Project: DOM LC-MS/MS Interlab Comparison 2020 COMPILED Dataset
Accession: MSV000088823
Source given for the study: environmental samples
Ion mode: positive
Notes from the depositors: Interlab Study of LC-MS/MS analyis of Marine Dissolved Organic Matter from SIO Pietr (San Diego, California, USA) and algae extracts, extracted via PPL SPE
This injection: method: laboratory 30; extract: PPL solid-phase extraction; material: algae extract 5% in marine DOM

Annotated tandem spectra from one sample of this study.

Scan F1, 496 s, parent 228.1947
228.1951 15 C13H26NO2+ (precursor)
211.1680 12 C13H23O2+
193.1577 33 C13H21O+
175.1472 65 C13H19+
151.1473 12 C11H19+
147.1160 13 C11H15+
137.0955 12
135.1160 7 C10H15+
133.1005 20 C10H13+
123.1161 10 C9H15+
123.0797 6 C8H11O+
121.1005 7 C9H13+
119.0849 19 C9H11+
111.0797 14 C7H11O+
109.1006 70 C8H13+
107.0848 10 C8H11+
105.0694 6 C8H9+
97.1006 31 C7H13+
97.0643 10 C6H9O+
95.0850 100 C7H11+
93.0693 11 C7H9+
91.0536 7 C7H7+
85.0643 7 C5H9O+
83.0850 47 C6H11+
81.0694 44 C6H9+
69.0696 22 C5H9+
67.0540 27 C5H7+
55.0543 13 C4H7+
Interpretation: Composition C13H26NO2+; not identified further.

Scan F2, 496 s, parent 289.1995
271.1674 11
257.1148 7
240.1663 8
239.1626 37 C14H23O3+
229.1208 14
215.1053 8
207.1368 100 C13H19O2+
189.1263 49 C13H17O+
187.1106 7 C13H15O+
179.1420 10 C12H19O+
171.1158 20 C13H15+
161.1314 29 C12H17+
149.0587 6 C9H9O2+
147.1160 16 C11H15+
145.1004 6 C11H13+
133.1004 8 C10H13+
123.0796 10 C8H11O+
121.1003 6 C9H13+
119.0848 8 C9H11+
115.0747 8 C6H11O2+
111.0798 6 C7H11O+
111.0434 12 C6H7O2+
109.0642 6 C7H9O+
107.0850 6 C8H11+
105.0693 7 C8H9+
97.0642 6 C6H9O+
95.0851 9 C7H11+
81.0695 9 C6H9+
Interpretation: Ion C15H29O5+, likely [M+H]+ of C15H28O5; structure open.

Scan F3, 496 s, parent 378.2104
361.1992 4
361.1618 5
343.1891 5
343.1514 4
329.1367 4
229.1420 13 C12H21O4+
201.1109 51 C10H17O4+
197.1159 20 C11H17O3+
187.0956 13 C9H15O4+
169.0850 34 C9H13O3+
165.0901 28 C10H13O2+
161.0799 11 C7H13O4+
155.0696 4 C8H11O3+
147.0800 6 C10H11O+
143.0695 27 C7H11O3+
141.0904 7 C8H13O2+
137.0951 10 C9H13O+
137.0590 100 C8H9O2+
129.0542 5 C6H9O3+
127.0748 4 C7H11O2+
119.0848 15 C9H11+
115.0746 14 C6H11O2+
111.0434 21 C6H7O2+
109.0642 11 C7H9O+
97.0643 5 C6H9O+
81.0694 8 C6H9+
Interpretation: Ion C17H32NO8+, likely [M+NH4]+ of C17H28O8; structure open.

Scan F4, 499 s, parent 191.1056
191.1056 100 C12H15O2+ (precursor)
181.1210 4
173.0952 36 C12H13O+
163.1108 87 C11H15O+
155.0846 6 C12H11+
149.0954 18 C10H13O+
147.1160 9 C11H15+
145.1004 40 C11H13+
135.1161 19 C10H15+
135.0798 4 C9H11O+
131.0849 27 C10H11+
129.0691 5 C10H9+
121.1005 19 C9H13+
121.0641 6 C8H9O+
119.0849 11 C9H11+
117.0692 8 C9H9+
111.0434 4 C6H7O2+
107.0849 17 C8H11+
105.0693 6 C8H9+
97.0643 6 C6H9O+
93.0694 14 C7H9+
91.0537 9 C7H7+
81.0695 9 C6H9+
79.0538 7 C6H7+
67.0540 9 C5H7+
55.0179 4 C3H3O+
Interpretation: Composition C12H15O2+; not identified further.

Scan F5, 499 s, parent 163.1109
163.1108 100 C11H15O+ (precursor)
145.1004 19 C11H13+
140.0290 1
139.9814 4
135.1161 19 C10H15+
135.0798 8 C9H11O+
121.1005 16 C9H13+
121.0642 7 C8H9O+
119.0849 13 C9H11+
117.0692 7 C9H9+
109.0642 2 C7H9O+
107.0849 17 C8H11+
107.0485 6 C7H7O+
105.0693 5 C8H9+
105.0331 4
100.0237 1
97.0644 3 C6H9O+
95.0852 2 C7H11+
95.0486 6 C6H7O+
93.0694 25 C7H9+
91.0537 10 C7H7+
83.0487 4 C5H7O+
81.0695 11 C6H9+
81.0331 1 C5H5O+
79.0538 13 C6H7+
69.0696 6 C5H9+
67.0540 10 C5H7+
55.0179 4 C3H3O+
Interpretation: Level 3: related to the [M+H-H2O]+ ion of 3-(2-methylpropyl)-3a,4,5,6-tetrahydro-2-benzofuran-1(3h)-one, CC(C)CC1OC(=O)C2=CCCCC21, with -CH2 (-14.0157 Da). 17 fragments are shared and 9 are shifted. That gives C11H15O+. The scaffold is a hypothesis. Possibly an in-source product of F4.

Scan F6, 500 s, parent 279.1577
279.1574 100 C16H23O4+ (precursor)
261.1834 20
261.1473 26 C16H21O3+
251.1629 51 C15H23O3+
247.1315 54 C15H19O3+
237.1257 21
233.1521 20 C15H21O2+
229.1212 28 C15H17O2+
219.1365 68 C14H19O2+
219.1008 30 C13H15O3+
205.1211 30 C13H17O2+
201.1262 51 C14H17O+
191.1058 19 C12H15O2+
187.1109 23 C13H15O+
173.1316 25 C13H17+
159.1160 28 C12H15+
159.0797 20 C11H11O+
149.0954 18 C10H13O+
145.1004 18 C11H13+
131.0848 18 C10H11+
123.0797 21 C8H11O+
121.1005 18 C9H13+
119.0849 18 C9H11+
109.1006 18 C8H13+
109.0643 19 C7H9O+
107.0850 20 C8H11+
95.0851 22 C7H11+
81.0694 17 C6H9+
Interpretation: Composition C16H23O4+; not identified further.

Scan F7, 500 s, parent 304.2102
273.1678 19 C14H25O5+
255.1577 62 C14H23O4+
227.1627 26 C13H23O3+
223.1315 66 C13H19O3+
213.1473 12 C12H21O3+
209.1525 24 C13H21O2+
195.1371 32 C12H19O2+
181.1215 25
177.1264 25 C12H17O+
163.1105 15 C11H15O+
149.1317 15 C11H17+
145.0852 19 C7H13O3+
135.1163 21 C10H15+
129.0902 16 C7H13O2+
127.1111 24 C8H15O+
127.0746 41 C7H11O2+
121.1005 17 C9H13+
119.0849 17 C9H11+
115.0747 49 C6H11O2+
113.0591 13 C6H9O2+
111.0798 14 C7H11O+
111.0434 12 C6H7O2+
109.1005 19 C8H13+
109.0642 44 C7H9O+
99.0799 53 C6H11O+
95.0850 12 C7H11+
83.0851 14 C6H11+
81.0695 100 C6H9+
Interpretation: Ion C15H30NO5+, likely [M+NH4]+ of C15H26O5; structure open.

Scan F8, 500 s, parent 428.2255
411.2021 31
393.1884 45 C21H29O7+
379.1738 100 C20H27O7+
365.1935 22 C20H29O6+
361.1620 56 C20H25O6+
351.1789 43 C19H27O6+
347.1481 30 C19H23O6+
337.1620 20 C18H25O6+
333.1681 55 C19H25O5+
329.1368 29 C19H21O5+
319.1524 44 C18H23O5+
315.1571 23 C19H23O4+
301.1420 52 C18H21O4+
287.1263 28
283.1319 21 C18H19O3+
273.1472 33
269.1164 22
259.1316 23
255.1364 19
241.1222 24
231.1013 19 C14H15O3+
227.1071 24
161.0954 19 C11H13O+
123.0798 26 C8H11O+
121.1005 24 C9H13+
109.0641 26 C7H9O+
107.0849 26 C8H11+
95.0850 25 C7H11+
Interpretation: Ion C21H34NO8+, likely [M+NH4]+ of C21H30O8; structure open.

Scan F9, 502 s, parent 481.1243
481.1256 100 C24H26KO8+ (precursor)
179.1058 33 C11H15O2+
171.1158 33 C13H15+
159.1161 36 C12H15+
157.1004 30 C12H13+
147.1160 30 C11H15+
147.0797 38 C10H11O+
145.1005 40 C11H13+
143.0698 41 C7H11O3+
143.0522 40
133.1006 41 C10H13+
131.0849 38 C10H11+
123.0798 33 C8H11O+
121.1006 32 C9H13+
119.0849 57 C9H11+
117.0692 30 C9H9+
111.0800 43 C7H11O+
109.1008 30 C8H13+
107.0849 51 C8H11+
105.0694 49 C8H9+
97.0643 35 C6H9O+
95.0850 49 C7H11+
93.0694 46 C7H9+
91.0538 38 C7H7+
81.0695 45 C6H9+
79.0538 55 C6H7+
69.0696 39 C5H9+
67.0540 42 C5H7+
Interpretation: Ion C24H26KO8+; neutral C24H26O8, RDBE 12; structure open.

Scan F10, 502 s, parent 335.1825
335.1816 100 C19H27O5+ (precursor)
317.1732 9 C19H25O4+
303.1576 16 C18H23O4+
303.1215 10
285.1469 11 C18H21O3+
275.1626 10 C17H23O3+
275.1266 10 C16H19O4+
261.1473 6 C16H21O3+
257.1521 15 C17H21O2+
243.1367 9 C16H19O2+
243.1003 8
239.1417 6 C17H19O+
229.1213 8 C15H17O2+
215.1416 6 C15H19O+
215.1056 12 C14H15O2+
197.1317 6 C15H17+
187.1106 7 C13H15O+
173.0951 6 C12H13O+
171.1004 9 C9H15O3+
139.0747 26 C8H11O2+
119.0850 6 C9H11+
111.0798 13 C7H11O+
109.0642 6 C7H9O+
107.0848 8 C8H11+
95.0850 9 C7H11+
95.0486 7 C6H7O+
93.0695 9 C7H9+
89.0592 9
Interpretation: Composition C19H27O5+; not identified further.

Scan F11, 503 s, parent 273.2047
255.1367 17
227.1256 59
223.1680 100 C14H23O2+
209.1156 29
205.1576 28 C14H21O+
199.0744 35
191.1056 50
187.1471 65 C14H19+
181.1213 48
177.1629 28 C13H21+
163.1108 39
153.1265 24 C10H17O+
147.1160 63 C11H15+
145.1002 27 C11H13+
135.1161 26 C10H15+
131.0849 26 C10H11+
121.1005 43 C9H13+
111.0797 20 C7H11O+
111.0434 37 C6H7O2+
109.1006 33 C8H13+
107.0849 31 C8H11+
99.0799 18 C6H11O+
97.0643 20 C6H9O+
95.0850 58 C7H11+
93.0694 24 C7H9+
83.0850 23 C6H11+
81.0694 42 C6H9+
67.0540 19 C5H7+
Interpretation: Ion C15H29O4+, likely [M+H]+ of C15H28O4; structure open.

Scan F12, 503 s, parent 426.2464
409.1748 20
395.2036 19 C21H31O7+
391.1699 23
377.1943 100 C21H29O6+
377.1556 41
359.1834 57 C21H27O5+
359.1452 23
349.1992 67 C20H29O5+
349.1619 28 C19H25O6+
345.1679 67 C20H25O5+
331.1890 20 C20H27O4+
331.1519 23 C19H23O5+
327.1573 31 C20H23O4+
317.1732 63 C19H25O4+
317.1364 32
303.1577 20
299.1626 66 C19H23O3+
285.1470 22
271.1677 29
257.1532 23
229.1214 29 C15H17O2+
179.1059 21 C11H15O2+
173.0956 23 C12H13O+
171.1368 36 C10H19O2+
161.0949 27 C11H13O+
143.0697 34 C7H11O3+
115.0746 20 C6H11O2+
83.0485 21 C5H7O+
Interpretation: Ion C22H36NO7+, likely [M+NH4]+ of C22H32O7; structure open.

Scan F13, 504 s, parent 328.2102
311.1839 51 C17H27O5+
310.2365 12
293.1735 71 C17H25O4+
279.1577 22 C16H23O4+
279.1212 14
275.1627 78 C17H23O3+
261.1471 11 C16H21O3+
257.1522 22 C17H21O2+
247.1678 32 C16H23O2+
233.1525 14 C15H21O2+
233.1164 11 C14H17O3+
229.1575 43 C16H21O+
219.1002 17
215.1420 12 C15H19O+
201.1633 13 C15H21+
196.1686 21 C12H22NO+
191.1056 22
176.1272 54 C8H18NO3+
158.1167 100 C8H16NO2+
155.1058 21 C9H15O2+
153.0899 10 C9H13O2+
149.0953 33 C10H13O+
140.1062 29
123.0797 11 C8H11O+
109.1007 13 C8H13+
107.0849 17 C8H11+
95.0850 14 C7H11+
57.0699 14 C4H9+
Interpretation: Composition C17H30NO5+; not identified further.

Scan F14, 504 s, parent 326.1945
326.1976 5 C17H28NO5+ (precursor)
309.1678 6 C17H25O5+
291.1576 71 C17H23O4+
277.1418 4 C16H21O4+
273.1467 5 C17H21O3+
270.1321 100 C13H20NO5+
249.1472 7 C15H21O3+
238.1060 40 C12H16NO4+
231.1364 18 C15H19O2+
210.1112 17 C11H16NO3+
207.1004 23 C12H15O3+
198.0750 21 C9H12NO4+
193.1214 5 C12H17O2+
189.0901 5
166.0490 91 C8H8NO3+
161.0949 5 C11H13O+
155.0694 7 C8H11O3+
153.0537 6 C8H9O3+
143.1059 21 C8H15O2+
138.0542 12 C7H8NO2+
115.0384 15 C5H7O3+
97.1007 5 C7H13+
Interpretation: Composition C17H28NO5+; not identified further.

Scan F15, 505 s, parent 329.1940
279.1577 54 C16H23O4+
265.1417 11 C15H21O4+
247.1315 100 C15H19O3+
237.1471 39 C14H21O3+
223.1308 8 C13H19O3+
219.1366 8 C14H19O2+
205.1213 20
163.1108 8 C11H15O+
159.1159 4 C12H15+
145.1003 5 C11H13+
111.0434 5 C6H7O2+
109.0642 5 C7H9O+
95.0486 11 C6H7O+
Interpretation: Ion C17H29O6+, likely [M+H]+ of C17H28O6; structure open.

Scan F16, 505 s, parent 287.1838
255.1576 14 C14H23O4+
237.1471 7 C14H21O3+
223.1313 7 C13H19O3+
209.1524 64 C13H21O2+
205.1212 15 C13H17O2+
179.1420 6 C12H19O+
177.1264 100 C12H17O+
161.1314 5 C12H17+
159.1159 47 C12H15+
149.1317 14 C11H17+
149.0590 4 C9H9O2+
135.1160 25 C10H15+
133.1004 9 C10H13+
131.0848 4 C10H11+
129.0904 4 C7H13O2+
125.0590 26 C7H9O2+
117.0692 5 C9H9+
111.0798 8 C7H11O+
99.0798 10 C6H11O+
97.0643 4 C6H9O+
95.0850 20 C7H11+
93.0694 10 C7H9+
85.0643 4 C5H9O+
83.0486 5 C5H7O+
81.0694 32 C6H9+
79.0538 5 C6H7+
69.0696 4 C5H9+
67.0540 10 C5H7+
Interpretation: Ion C15H27O5+, likely [M+H]+ of C15H26O5; structure open.

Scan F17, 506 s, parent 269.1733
269.1741 13 C15H25O4+ (precursor)
255.1575 79 C14H23O4+
251.1626 13 C15H23O3+
237.1470 53 C14H21O3+
219.1367 16 C14H19O2+
209.1519 32 C13H21O2+
191.1418 17 C13H19O+
181.1576 100 C12H21O+
177.0901 11
173.1314 14 C13H17+
167.1058 11 C10H15O2+
163.1472 24 C12H19+
153.0900 10 C9H13O2+
149.0952 17 C10H13O+
135.0797 16 C9H11O+
131.0849 17 C10H11+
121.1005 39 C9H13+
113.0954 16 C7H13O+
111.0434 60 C6H7O2+
109.1006 17 C8H13+
107.0849 28 C8H11+
97.0643 13 C6H9O+
95.0850 32 C7H11+
93.0694 21 C7H9+
83.0486 18 C5H7O+
81.0695 25 C6H9+
69.0696 10 C5H9+
67.0540 13 C5H7+
Interpretation: Composition C15H25O4+; not identified further.

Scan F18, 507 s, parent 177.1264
177.1264 100 C12H17O+ (precursor)
159.1159 24 C12H15+
149.1317 6 C11H17+
149.0954 3 C10H13O+
149.0225 11
135.1160 6 C10H15+
135.0800 2 C9H11O+
133.1004 14 C10H13+
131.0848 7 C10H11+
121.1004 4 C9H13+
121.0639 2 C8H9O+
119.0849 2 C9H11+
119.0484 3 C8H7O+
117.0691 7 C9H9+
109.0642 2 C7H9O+
107.0849 5 C8H11+
105.0694 4 C8H9+
99.0798 5 C6H11O+
97.0642 3 C6H9O+
95.0849 2 C7H11+
95.0485 2 C6H7O+
93.0694 15 C7H9+
91.0537 7 C7H7+
83.0488 1 C5H7O+
81.0694 15 C6H9+
79.0538 10 C6H7+
67.0540 5 C5H7+
58.0651 1
Interpretation: Composition C12H17O+; not identified further.

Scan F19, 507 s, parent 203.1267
203.1261 28 C10H19O4+ (precursor)
157.1214 6 C9H17O2+
153.0901 14 C9H13O2+
135.0797 18 C9H11O+
125.0954 100 C8H13O+
107.0849 24 C8H11+
97.1006 75 C7H13+
93.0694 6 C7H9+
83.0850 23 C6H11+
81.0694 5 C6H9+
79.0538 5 C6H7+
69.0331 5 C4H5O+
67.0540 7 C5H7+
55.0543 14 C4H7+
Interpretation: Composition C10H19O4+; not identified further. Possibly formed in the source.

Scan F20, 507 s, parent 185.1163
135.0797 7 C9H11O+
125.0954 50 C8H13O+
107.0849 31 C8H11+
97.1006 100 C7H13+
93.0693 9 C7H9+
83.0850 47 C6H11+
81.0694 14 C6H9+
79.0538 19 C6H7+
69.0695 11 C5H9+
69.0332 8 C4H5O+
67.0540 14 C5H7+
55.0543 53 C4H7+
55.0179 5 C3H3O+
Interpretation: Level 3: related to the [M+H-H2O]+ ion of Azelaic acid, O=C(O)CCCCCCCC(=O)O, with +CH2 (+14.0157 Da). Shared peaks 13, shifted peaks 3. That gives C10H17O3+. Likely change: one more CH2 (methylated form or homolog). Treat the relationship as a lead only.
